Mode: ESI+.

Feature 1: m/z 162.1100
60.081 = 8 [C3H10N+ (loss of C4H6O3)]
61.029 = 5 [C2H5O2+ (loss of C5H11NO)]
69.034 = 12 [C4H5O+ (loss of C3H11NO2)]
85.029 = 28 [C4H5O2+ (loss of C3H11NO)]
89.060 = 5 [C4H9O2+ (loss of C3H7NO)]
97.029 = 6
98.060 = 4 [C5H8NO+ (loss of C2H8O2)]
99.044 = 5 [C5H7O2+ (loss of C2H9NO)]
102.055 = 6 [C4H8NO2+ (loss of C3H8O)]
103.039 = 12 [C4H7O3+ (loss of C3H9N)]
116.071 = 4 [C5H10NO2+ (loss of C2H6O)]
120.066 = 4 [C4H10NO3+ (loss of C3H6)]
144.065 = 4
162.112 = 100 [C7H16NO3+ precursor]
Annotation?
The ion is C7H16NO3+. Retention time: 2.0 min.

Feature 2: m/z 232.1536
60.081 = 10 [C3H10N+ (loss of C8H12O4)]
70.066 = 5 [C4H8N+ (loss of C7H14O4)]
72.081 = 57 [C4H10N+ (loss of C7H12O4)]
74.061 = 29 [C3H8NO+ (loss of C8H14O3)]
85.029 = 100 [C4H5O2+ (loss of C7H17NO2)]
86.097 = 50 [C5H12N+ (loss of C6H10O4)]
87.100 = 6
105.034 = 36 [C7H5O+ (loss of C4H17NO3)]
114.055 = 9 [C5H8NO2+ (loss of C6H14O2)]
132.102 = 11 [C6H14NO2+ (loss of C5H8O2)]
173.080 = 13 [C8H13O4+ (loss of C3H9N)]
176.107 = 6
187.144 = 9
232.154 = 35 [C11H22NO4+ precursor]
What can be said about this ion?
[M+H]+ of CAR 4:0, C11H21NO4 (rule-based lipid annotation). Branching and the place of the chain on the backbone are not determined. Retention time: 2.0 min.

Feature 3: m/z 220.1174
60.045 = 23 [C2H6NO+ (loss of C7H12O4)]
72.081 = 19 [C4H10N+ (loss of C5H8O5)]
85.029 = 13 [C4H5O2+ (loss of C5H13NO3)]
86.097 = 22 [C5H12N+ (loss of C4H6O5)]
90.055 = 16 [C3H8NO2+ (loss of C6H10O3)]
90.092 = 15 [C4H12NO+ (loss of C5H6O4)]
105.034 = 100 [C7H5O+ (loss of C2H13NO4)]
106.037 = 10
132.102 = 16 [C6H14NO2+ (loss of C3H4O3)]
156.065 = 14 [C7H10NO3+ (loss of C2H8O2)]
173.127 = 12
184.096 = 14 [C9H14NO3+ (loss of 2 H2O)]
202.107 = 21 [C9H16NO4+ (loss of H2O)]
220.117 = 40 [C9H18NO5+ precursor]
What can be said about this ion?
C9H18NO5+; most likely C9H17NO5 as [M+H]+. No structure assigned. Retention time: 2.2 min.

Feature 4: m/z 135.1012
57.034 = 6 [C3H5O+ (loss of C3H10O2)]
59.050 = 18 [C3H7O+ (loss of C3H8O2)]
69.034 = 12 [C4H5O+ (loss of C2H10O2)]
73.029 = 3
73.065 = 100 [C4H9O+ (loss of C2H6O2)]
74.069 = 2
79.055 = 5
89.060 = 22 [C4H9O2+ (loss of C2H6O)]
91.054 = 4
93.070 = 4
95.049 = 5
107.049 = 9
107.086 = 8
117.091 = 2
Identity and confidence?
The ion is C6H15O3+. Class: Organooxygen compounds. Retention time: 2.3 min.

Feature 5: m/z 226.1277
61.029 = 18 [C2H5O2+ (loss of C6H15NO4)]
67.055 = 14 [C5H7+ (loss of C3H13NO6)]
69.034 = 17 [C4H5O+ (loss of C4H15NO5)]
85.029 = 100 [C4H5O2+ (loss of C4H15NO4)]
95.049 = 15 [C6H7O+ (loss of C2H13NO5)]
96.053 = 22
97.029 = 32 [C5H5O2+ (loss of C3H15NO4)]
100.076 = 11
109.029 = 11 [C6H5O2+ (loss of C2H15NO4)]
116.071 = 16
127.039 = 28 [C6H7O3+ (loss of C2H13NO3)]
129.139 = 17
130.142 = 20
145.049 = 20 [C6H9O4+ (loss of C2H11NO2)]
Identity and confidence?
C8H20NO6+; most likely C8H16O6 as [M+NH4]+. No structure assigned. Class: Organooxygen compounds. Retention time: 2.4 min.
Candidates for C8H16O6 [M+NH4]+, with the chance of each: Eleutheroside C, CCOC1OC(CO)C(O)C(O)C1O (27%); none of these (73%)

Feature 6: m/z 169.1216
67.055 = 22 [C5H7+ (loss of C5H10O2)]
81.070 = 56 [C6H9+ (loss of C4H8O2)]
93.070 = 83 [C7H9+ (loss of C3H8O2)]
95.086 = 52 [C7H11+ (loss of C3H6O2)]
105.070 = 27 [C8H9+ (loss of C2H8O2)]
107.086 = 100 [C8H11+ (loss of C2H6O2)]
109.065 = 42 [C7H9O+ (loss of C3H8O)]
109.101 = 54 [C8H13+ (loss of C2H4O2)]
123.044 = 24
123.080 = 44 [C8H11O+ (loss of C2H6O)]
123.117 = 86 [C9H15+ (loss of CH2O2)]
133.101 = 48 [C10H13+ (loss of 2 H2O)]
151.075 = 24
151.111 = 31 [C10H15O+ (loss of H2O)]
Annotation?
The ion is C10H17O2+. Retention time: 2.5 min.

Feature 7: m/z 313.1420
91.054 = 100 [C7H7+]
92.058 = 5
98.984 = 12
114.091 = 9
127.015 = 8
149.023 = 43 [C8H5O3+ (loss of C11H16O)]
What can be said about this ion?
[M+H]+ of C19H20O4: Benzyl butyl phthalate, CCCCOC(=O)c1ccccc1C(=O)OCc1ccccc1, or an isomer much like it. Class: Benzene and substituted derivatives. Retention time: 2.6 min.
Candidates for C19H20O4 [M+H]+, with the chance of each: Benzyl butyl phthalate, CCCCOC(=O)c1ccccc1C(=O)OCc1ccccc1 (46%); none of these (54%)

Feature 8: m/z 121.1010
56.965 = 5
59.050 = 5
65.039 = 6 [C5H5+ (loss of C4H8)]
67.055 = 4
79.018 = 5
79.055 = 22 [C6H7+ (loss of C3H6)]
84.960 = 64
91.054 = 20 [C7H7+ (loss of C2H6)]
93.070 = 61 [C7H9+ (loss of C2H4)]
95.049 = 19
103.054 = 5
104.009 = 3
105.070 = 100 [C8H9+ (loss of CH4)]
121.101 = 29 [C9H13+ precursor]
What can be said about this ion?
The ion is C9H13+. Retention time: 2.7 min.

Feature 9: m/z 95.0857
55.055 = 9 [C4H7+ (loss of C3H4)]
56.965 = 2
65.039 = 6 [C5H5+ (loss of C2H6)]
67.055 = 72 [C5H7+ (loss of C2H4)]
68.050 = 2
68.058 = 2
91.055 = 3
93.070 = 16
95.086 = 100 [C7H11+ precursor]
Identity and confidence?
The ion is C7H11+. May be an in-source fragment. Retention time: 2.9 min.

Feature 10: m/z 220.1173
90.055 = 92
111.080 = 39 [C7H11O+ (loss of C2H7NO4)]
121.102 = 31
125.060 = 47 [C7H9O2+ (loss of C2H9NO3)]
139.075 = 100 [C8H11O2+ (loss of CH7NO3)]
157.049 = 35 [C7H9O4+ (loss of C2H9NO)]
167.070 = 90 [C9H11O3+ (loss of 2 H2O + NH3)]
167.106 = 70
174.054 = 61
185.045 = 31
185.080 = 48 [C9H13O4+ (loss of H2O + NH3)]
202.050 = 36
202.107 = 52 [C9H16NO4+ (loss of H2O)]
220.117 = 41 [C9H18NO5+ precursor]
Annotation?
The ion is C9H18NO5+. Retention time: 3.0 min.

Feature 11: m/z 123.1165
56.965 = 10
67.055 = 42 [C5H7+ (loss of C4H8)]
69.034 = 6
79.018 = 16
79.055 = 50 [C6H7+ (loss of C3H8)]
80.050 = 10
81.070 = 100 [C6H9+ (loss of C3H6)]
82.074 = 4
86.993 = 4
95.050 = 34
95.086 = 44 [C7H11+ (loss of C2H4)]
96.045 = 14
106.074 = 4
123.117 = 53 [C9H15+ precursor]
Identity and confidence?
The ion is C9H15+. May be an in-source fragment. Retention time: 3.1 min.

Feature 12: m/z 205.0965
85.029 = 2
93.070 = 2
107.086 = 2
118.065 = 4 [C8H8N+ (loss of C3H5NO2)]
132.081 = 4 [C9H10N+ (loss of C2H3NO2)]
141.054 = 3
144.081 = 10 [C10H10N+ (loss of CH3NO2)]
146.060 = 66 [C9H8NO+ (loss of C2H5NO)]
147.063 = 4
149.023 = 13
159.091 = 7 [C10H11N2+ (loss of CH2O2)]
170.060 = 3 [C11H8NO+ (loss of H2O + NH3)]
188.070 = 100 [C11H10NO2+ (loss of NH3)]
189.074 = 7
Identity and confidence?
Level 2: Tryptophan | C11H12N2O2 | [M+H]+ | NC(Cc1c[nH]c2ccccc12)C(=O)O Ambiguous: O=C(O)CNCc1c[nH]c2ccccc12 fits too. Belongs to Organoheterocyclic compounds / Indoles and derivatives. Retention time: 3.2 min.

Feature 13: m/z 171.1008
69.070 = 47 [C5H9+ (loss of C4H6O3)]
79.055 = 34 [C6H7+ (loss of C3H8O3)]
93.070 = 61 [C7H9+ (loss of C2H6O3)]
95.086 = 28 [C7H11+ (loss of C2H4O3)]
97.065 = 37 [C6H9O+ (loss of C3H6O2)]
107.086 = 100 [C8H11+ (loss of CH2O2 + H2O)]
109.101 = 33 [C8H13+ (loss of CH2O3)]
111.080 = 32 [C7H11O+ (loss of C2H4O2)]
125.060 = 29 [C7H9O2+ (loss of C2H6O)]
125.096 = 68 [C8H13O+ (loss of CH2O2)]
135.117 = 73
153.054 = 25
153.091 = 51 [C9H13O2+ (loss of H2O)]
153.127 = 29
Best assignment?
C9H15O3+; most likely C9H14O3 as [M+H]+. No structure assigned. Retention time: 3.4 min.
Candidates for C9H14O3 [M+H]+, with the chance of each: 4-hydroxybut-2-enyl 2-methylbut-2-enoate, CC=C(C)C(=O)OCC=CCO (21%); 3-Hexenyl pyruvate, CCC=CCCOC(=O)C(C)=O (6%); C=CCCC(=O)OCC=CCO (in silico) (3%); none of these (70%)

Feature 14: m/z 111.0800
55.018 = 20 [C3H3O+ (loss of C4H8)]
55.055 = 34 [C4H7+ (loss of C3H4O)]
56.966 = 31
67.055 = 17 [C5H7+ (loss of C2H4O)]
68.998 = 8
69.070 = 96 [C5H9+ (loss of C2H2O)]
70.013 = 7
79.018 = 29
83.049 = 28 [C5H7O+ (loss of C2H4)]
88.024 = 13
91.055 = 16
93.070 = 40 [C7H9+ (loss of H2O)]
95.050 = 12 [C6H7O+ (loss of CH4)]
111.080 = 100 [C7H11O+ precursor]
Which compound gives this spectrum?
The ion is C7H11O+. Retention time: 3.5 min.

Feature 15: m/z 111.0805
55.019 = 21 [C3H3O+ (loss of C4H8)]
55.055 = 23 [C4H7+ (loss of C3H4O)]
56.966 = 22
67.055 = 12 [C5H7+ (loss of C2H4O)]
69.034 = 9 [C4H5O+ (loss of C3H6)]
69.071 = 62 [C5H9+ (loss of C2H2O)]
79.018 = 17
83.049 = 18 [C5H7O+ (loss of C2H4)]
83.086 = 5 [C6H11+ (loss of CO)]
88.024 = 10
91.055 = 21
93.070 = 43 [C7H9+ (loss of H2O)]
95.050 = 14 [C6H7O+ (loss of CH4)]
111.081 = 100 [C7H11O+ precursor]
Identity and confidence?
The ion is C7H11O+. Retention time: 4.1 min.

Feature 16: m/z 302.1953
57.034 = 4
60.081 = 7 [C3H10N+]
70.066 = 8 [C4H8N+]
81.070 = 50 [C6H9+]
85.029 = 25 [C4H5O2+]
86.097 = 4
99.081 = 100 [C6H11O+]
137.061 = 4
144.102 = 4
159.101 = 7 [C8H15O3+ (loss of C7H13NO2)]
203.107 = 5 [C13H15O2+ (loss of C2H13NO3)]
223.982 = 4
243.124 = 8 [C12H19O5+ (loss of C3H9N)]
302.195 = 91 [C15H28NO5+ precursor]
Identity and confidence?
The ion is C15H28NO5+. Retention time: 4.2 min.

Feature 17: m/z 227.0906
81.070 = 14 [C6H9+ (loss of C5H6O5)]
85.029 = 73 [C4H5O2+ (loss of C7H10O3)]
93.070 = 17 [C7H9+ (loss of C4H6O5)]
95.086 = 14 [C7H11+ (loss of C4H4O5)]
97.028 = 25 [C5H5O2+ (loss of C6H10O3)]
114.091 = 26
127.039 = 14 [C6H7O3+ (loss of C5H8O2)]
135.117 = 28
149.133 = 33
163.075 = 31 [C10H11O2+ (loss of CH2O2 + H2O)]
167.070 = 16 [C9H11O3+ (loss of C2H4O2)]
191.070 = 15 [C11H11O3+ (loss of 2 H2O)]
191.106 = 15
209.080 = 100 [C11H13O4+ (loss of H2O)]
Which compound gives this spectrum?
C11H15O5+; most likely C11H14O5 as [M+H]+. No structure assigned. Retention time: 4.5 min.

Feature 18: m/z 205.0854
57.071 = 8 [C4H9+ (loss of C8H4O3)]
85.029 = 11 [C4H5O2+ (loss of C8H8O)]
87.045 = 18 [C4H7O2+ (loss of C8H6O)]
93.070 = 9 [C7H9+ (loss of C5H4O3)]
107.086 = 9 [C8H11+ (loss of C4H2O3)]
109.101 = 9
123.080 = 13 [C8H11O+ (loss of C4H2O2)]
123.117 = 10
138.055 = 9
141.055 = 8 [C7H9O3+ (loss of C5H4)]
149.023 = 100 [C8H5O3+ (loss of C4H8)]
151.112 = 8
163.940 = 13
169.086 = 9
Identity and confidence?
The ion is C12H13O3+. Retention time: 4.6 min.
Candidates for C12H14O4 [M+H-H2O]+, with the chance of each: Monobutyl phthalate, CCCCOC(=O)c1ccccc1C(=O)O (46%); Diethyl phthalate, CCOC(=O)c1ccccc1C(=O)OCC (4%); none of these (50%)

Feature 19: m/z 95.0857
55.055 = 3
56.966 = 6
67.055 = 75 [C5H7+ (loss of C2H4)]
90.021 = 3
93.070 = 14
95.086 = 100 [C7H11+ precursor]
Best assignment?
The ion is C7H11+. Retention time: 4.8 min.

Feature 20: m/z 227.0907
79.055 = 6 [C6H7+ (loss of C5H8O5)]
81.070 = 14 [C6H9+ (loss of C5H6O5)]
85.029 = 33 [C4H5O2+ (loss of C7H10O3)]
93.070 = 16 [C7H9+ (loss of C4H6O5)]
95.086 = 13 [C7H11+ (loss of C4H4O5)]
107.086 = 16 [C8H11+ (loss of C3H4O5)]
114.091 = 18
121.101 = 8 [C9H13+ (loss of C2H2O5)]
149.133 = 8
153.127 = 7
163.075 = 13 [C10H11O2+ (loss of CH2O2 + H2O)]
181.086 = 6 [C10H13O3+ (loss of CH2O2)]
209.080 = 100 [C11H13O4+ (loss of H2O)]
227.089 = 6
Annotation?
C11H15O5+; most likely C11H14O5 as [M+H]+. No structure assigned. Retention time: 4.9 min.

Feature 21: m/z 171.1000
69.070 = 62 [C5H9+ (loss of C4H6O3)]
79.055 = 32 [C6H7+ (loss of C3H8O3)]
81.070 = 26 [C6H9+ (loss of C3H6O3)]
93.070 = 66 [C7H9+ (loss of C2H6O3)]
97.065 = 37 [C6H9O+ (loss of C3H6O2)]
107.086 = 100 [C8H11+ (loss of CH2O2 + H2O)]
109.101 = 31 [C8H13+ (loss of CH2O3)]
111.044 = 32 [C6H7O2+ (loss of C3H8O)]
111.080 = 31 [C7H11O+ (loss of C2H4O2)]
125.096 = 77 [C8H13O+ (loss of CH2O2)]
135.080 = 27 [C9H11O+ (loss of 2 H2O)]
135.117 = 27
153.090 = 46 [C9H13O2+ (loss of H2O)]
171.100 = 46 [C9H15O3+ precursor]
What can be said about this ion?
C9H15O3+; most likely C9H14O3 as [M+H]+. No structure assigned. Retention time: 4.9 min.
Candidates for C9H14O3 [M+H]+, with the chance of each: 4-hydroxybut-2-enyl 2-methylbut-2-enoate, CC=C(C)C(=O)OCC=CCO (19%); Myrotheciumone A, CC1C2CC(=O)OC2CC1(C)O (5%); none of these (76%)

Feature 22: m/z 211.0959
59.050 = 31 [C3H7O+ (loss of C8H8O3)]
89.060 = 13 [C4H9O2+ (loss of C7H6O2)]
91.055 = 14 [C7H7+ (loss of C4H8O4)]
93.070 = 14 [C7H9+ (loss of C4H6O4)]
95.086 = 33 [C7H11+ (loss of C4H4O4)]
99.044 = 15 [C5H7O2+ (loss of C6H8O2)]
105.034 = 61 [C7H5O+ (loss of C4H10O3)]
109.101 = 32 [C8H13+ (loss of C3H2O4)]
129.018 = 50 [C5H5O4+ (loss of C6H10)]
149.059 = 100 [C9H9O2+ (loss of C2H6O2)]
151.075 = 12 [C9H11O2+ (loss of C2H4O2)]
165.054 = 12 [C9H9O3+ (loss of C2H6O)]
165.091 = 13 [C10H13O2+ (loss of CH2O2)]
193.086 = 17 [C11H13O3+ (loss of H2O)]
Identity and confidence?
The ion is C11H15O4+. Class: Benzene and substituted derivatives. Retention time: 5.0 min.

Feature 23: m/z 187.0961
67.055 = 36 [C5H7+ (loss of C4H8O4)]
81.070 = 50 [C6H9+ (loss of C3H6O4)]
93.070 = 58 [C7H9+ (loss of C2H6O4)]
95.086 = 54 [C7H11+ (loss of C2H4O4)]
107.085 = 66 [C8H11+ (loss of CH4O4)]
109.065 = 30 [C7H9O+ (loss of C2H6O3)]
109.101 = 100 [C8H13+ (loss of CH2O4)]
113.964 = 38
119.975 = 36
123.080 = 86 [C8H11O+ (loss of CH2O2 + H2O)]
123.117 = 42
133.101 = 44
141.091 = 41 [C8H13O2+ (loss of CH2O2)]
169.086 = 50 [C9H13O3+ (loss of H2O)]
Identity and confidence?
The ion is C9H15O4+. Retention time: 5.0 min.

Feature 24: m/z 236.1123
81.070 = 8 [C6H9+ (loss of C3H9NO6)]
84.960 = 19
95.086 = 13 [C7H11+ (loss of C2H7NO6)]
101.060 = 8 [C5H9O2+ (loss of C4H9NO4)]
109.065 = 43 [C7H9O+ (loss of C2H9NO5)]
137.059 = 100 [C8H9O2+ (loss of CH9NO4)]
155.070 = 17 [C8H11O3+ (loss of CH7NO3)]
159.065 = 39 [C7H11O4+ (loss of C2H7NO2)]
161.012 = 46
179.023 = 15
183.065 = 95 [C9H11O4+ (loss of 2 H2O + NH3)]
200.034 = 67
201.075 = 57 [C9H13O5+ (loss of H2O + NH3)]
217.195 = 22
What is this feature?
The ion is C9H18NO6+. Retention time: 5.1 min.

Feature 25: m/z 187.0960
67.055 = 33 [C5H7+ (loss of C4H8O4)]
81.070 = 45 [C6H9+ (loss of C3H6O4)]
93.070 = 55 [C7H9+ (loss of C2H6O4)]
95.086 = 59 [C7H11+ (loss of C2H4O4)]
107.086 = 62 [C8H11+ (loss of CH4O4)]
109.101 = 64 [C8H13+ (loss of CH2O4)]
111.081 = 31 [C7H11O+ (loss of C2H4O3)]
123.080 = 100 [C8H11O+ (loss of CH2O2 + H2O)]
123.117 = 35
127.039 = 34 [C6H7O3+ (loss of C3H8O)]
133.101 = 30
141.091 = 33 [C8H13O2+ (loss of CH2O2)]
151.075 = 65 [C9H11O2+ (loss of 2 H2O)]
169.086 = 41 [C9H13O3+ (loss of H2O)]
Identity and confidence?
The ion is C9H15O4+. Retention time: 5.4 min.

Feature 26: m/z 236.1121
81.070 = 7 [C6H9+ (loss of C3H9NO6)]
95.086 = 6 [C7H11+ (loss of C2H7NO6)]
109.065 = 44 [C7H9O+ (loss of C2H9NO5)]
137.059 = 91 [C8H9O2+ (loss of CH9NO4)]
155.070 = 30 [C8H11O3+ (loss of CH7NO3)]
159.065 = 28 [C7H11O4+ (loss of C2H7NO2)]
161.012 = 24
173.081 = 7 [C8H13O4+ (loss of CH5NO2)]
179.107 = 12
183.065 = 100 [C9H11O4+ (loss of 2 H2O + NH3)]
200.034 = 80
201.038 = 7
201.075 = 52 [C9H13O5+ (loss of H2O + NH3)]
217.195 = 17
Which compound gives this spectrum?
The ion is C9H18NO6+. Retention time: 5.5 min.

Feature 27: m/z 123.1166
56.965 = 12
67.055 = 34 [C5H7+ (loss of C4H8)]
70.013 = 9
79.018 = 15
79.055 = 47 [C6H7+ (loss of C3H8)]
80.050 = 4
81.070 = 100 [C6H9+ (loss of C3H6)]
86.993 = 9
95.049 = 25
95.086 = 28 [C7H11+ (loss of C2H4)]
96.045 = 12
105.003 = 4
105.034 = 7
123.117 = 41 [C9H15+ precursor]
What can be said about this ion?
The ion is C9H15+. May be an in-source fragment. Retention time: 5.5 min.

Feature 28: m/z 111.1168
55.018 = 7
55.055 = 22 [C4H7+ (loss of C4H8)]
56.965 = 23
67.055 = 14 [C5H7+ (loss of C3H8)]
69.070 = 100 [C5H9+ (loss of C3H6)]
70.013 = 5
79.018 = 14
83.050 = 15
83.086 = 5 [C6H11+ (loss of C2H4)]
88.005 = 4
88.023 = 5
91.055 = 12
93.070 = 33
95.050 = 10
Annotation?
The ion is C8H15+. Retention time: 5.6 min.

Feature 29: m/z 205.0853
57.071 = 11 [C4H9+ (loss of C8H4O3)]
81.070 = 6 [C6H9+ (loss of C6H4O3)]
85.029 = 11 [C4H5O2+ (loss of C8H8O)]
87.044 = 15 [C4H7O2+ (loss of C8H6O)]
93.070 = 7 [C7H9+ (loss of C5H4O3)]
95.086 = 8
109.101 = 3
123.081 = 7 [C8H11O+ (loss of C4H2O2)]
128.951 = 4
149.023 = 100 [C8H5O3+ (loss of C4H8)]
150.027 = 7
151.075 = 15 [C9H11O2+ (loss of C3H2O)]
163.941 = 11
169.086 = 7
Which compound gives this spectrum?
The ion is C12H13O3+. Retention time: 5.8 min.

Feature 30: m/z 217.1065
69.070 = 100 [C5H9+ (loss of C5H8O5)]
83.050 = 13 [C5H7O+ (loss of C5H10O4)]
89.060 = 21 [C4H9O2+ (loss of C6H8O3)]
111.044 = 39 [C6H7O2+ (loss of C4H10O3)]
111.117 = 67 [C8H15+ (loss of C2H2O5)]
129.070 = 12
130.979 = 12
132.994 = 17
153.091 = 17 [C9H13O2+ (loss of CH2O2 + H2O)]
155.070 = 64 [C8H11O3+ (loss of C2H6O2)]
158.974 = 14
173.081 = 67 [C8H13O4+ (loss of C2H4O)]
176.984 = 30
217.106 = 57 [C10H17O5+ precursor]
Which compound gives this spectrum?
The ion is C10H17O5+. Retention time: 5.9 min.

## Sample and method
The study covers: Bacteria, Fungi
Mass spectrometer: Q Exactive Plus
Preparation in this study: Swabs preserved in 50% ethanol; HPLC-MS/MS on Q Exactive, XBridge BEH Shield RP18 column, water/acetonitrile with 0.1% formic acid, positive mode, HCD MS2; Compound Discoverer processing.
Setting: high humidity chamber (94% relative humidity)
Material: building material coupon swab
Study: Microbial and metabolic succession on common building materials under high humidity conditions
Keywords: metabolomics, built environment
